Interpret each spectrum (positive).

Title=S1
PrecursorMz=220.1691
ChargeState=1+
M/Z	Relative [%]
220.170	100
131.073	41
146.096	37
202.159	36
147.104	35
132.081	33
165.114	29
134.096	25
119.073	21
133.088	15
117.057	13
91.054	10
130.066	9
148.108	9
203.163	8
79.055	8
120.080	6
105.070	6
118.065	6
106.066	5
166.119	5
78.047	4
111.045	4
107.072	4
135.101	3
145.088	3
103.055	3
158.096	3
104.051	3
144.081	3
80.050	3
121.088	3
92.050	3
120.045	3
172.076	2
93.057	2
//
Fragments: 202.159 C14H20N+, 146.096 C10H12N+, 134.096 C9H12N+, 132.081 C9H10N+, 91.054 C7H7+, 79.055 C6H7+. C14H22NO+; most likely C14H21NO as [M+H]+. No structure assigned. Elutes at 4.9 min.

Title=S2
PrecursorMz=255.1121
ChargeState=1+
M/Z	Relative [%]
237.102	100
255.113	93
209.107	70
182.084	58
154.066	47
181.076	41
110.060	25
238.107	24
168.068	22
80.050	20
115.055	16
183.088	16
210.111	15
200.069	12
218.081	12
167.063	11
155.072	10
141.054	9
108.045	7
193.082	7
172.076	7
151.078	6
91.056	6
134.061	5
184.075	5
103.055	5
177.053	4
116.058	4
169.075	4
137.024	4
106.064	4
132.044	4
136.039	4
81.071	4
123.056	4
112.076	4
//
Peaks explained: 237.102 C15H13N2O+, 209.107 C14H13N2+, 181.076 C12H9N2+, 154.066 C11H8N+. C15H15N2O2+; most likely C15H14N2O2 as [M+H]+. No structure assigned. Elutes at 4.9 min.
Candidates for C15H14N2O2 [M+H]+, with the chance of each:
O=C(O)CCCc1nccc2c1[nH]c1ccccc12 (in silico), p=0.14
CC(Cc1nccc2c1[nH]c1ccccc12)C(=O)O (in silico), p=0.04
not listed, p=0.82

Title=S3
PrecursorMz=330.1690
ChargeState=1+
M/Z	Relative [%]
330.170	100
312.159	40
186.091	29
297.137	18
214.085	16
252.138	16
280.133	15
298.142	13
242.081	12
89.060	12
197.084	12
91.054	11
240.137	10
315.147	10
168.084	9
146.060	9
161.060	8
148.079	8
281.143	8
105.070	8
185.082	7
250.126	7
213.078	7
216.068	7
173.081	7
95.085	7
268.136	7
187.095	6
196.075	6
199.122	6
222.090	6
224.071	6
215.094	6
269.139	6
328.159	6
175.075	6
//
C19H24NO4+; most likely C19H23NO4 as [M+H]+. No structure assigned. Elutes at 4.9 min.
Candidates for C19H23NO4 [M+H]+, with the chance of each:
COC12CC3(CCC4=C5C(=CC(=O)C(=C53)O1)CCN4C)CCC2O, p=0.07
alpha-Hydroxyerysotrine, COc1cc2c(cc1OC)C13CC(OC)C=CC1=CCN3CC2O, p=0.07
not listed, p=0.86

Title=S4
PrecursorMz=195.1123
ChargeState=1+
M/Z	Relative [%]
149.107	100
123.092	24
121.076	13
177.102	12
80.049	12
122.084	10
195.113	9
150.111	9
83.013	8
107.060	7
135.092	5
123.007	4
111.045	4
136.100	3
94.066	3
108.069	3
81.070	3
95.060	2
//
C10H15N2O2+; most likely C10H14N2O2 as [M+H]+. No structure assigned. Class: Diazines. Elutes at 4.9 min.
Candidates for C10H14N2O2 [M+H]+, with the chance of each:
4-(5,6-dimethylpyrazin-2-yl)butanoic acid, Cc1ncc(CCCC(=O)O)nc1C, p=0.10
Cc1cnc(C)c(CCCC(=O)O)n1 (in silico), p=0.07
Cc1cnc(CCCC(=O)O)c(C)n1 (in silico), p=0.04
not listed, p=0.79

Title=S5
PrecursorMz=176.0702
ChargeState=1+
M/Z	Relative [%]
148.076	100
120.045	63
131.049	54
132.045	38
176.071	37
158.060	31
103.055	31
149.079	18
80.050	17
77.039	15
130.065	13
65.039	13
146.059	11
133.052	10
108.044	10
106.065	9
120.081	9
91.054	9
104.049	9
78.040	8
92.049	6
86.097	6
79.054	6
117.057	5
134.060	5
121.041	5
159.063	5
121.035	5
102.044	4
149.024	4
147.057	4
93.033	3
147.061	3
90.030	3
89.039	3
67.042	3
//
The ion is C10H10NO2+. Elutes at 5.0 min.

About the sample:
Sample origin: Penicillium chrysogenum
Mass spectrometer: impact II
Preparation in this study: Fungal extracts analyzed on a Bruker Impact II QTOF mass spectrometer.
Study design: A set of extracts from Amazonian fungal strains (endophytes, soil and sediment fungi) analyzed by LC-MS on an Impact II instrument. Runs are different species, with no treatment groups.
Material: fungal extract
Study: Set of Amazonian fungal strains part 3
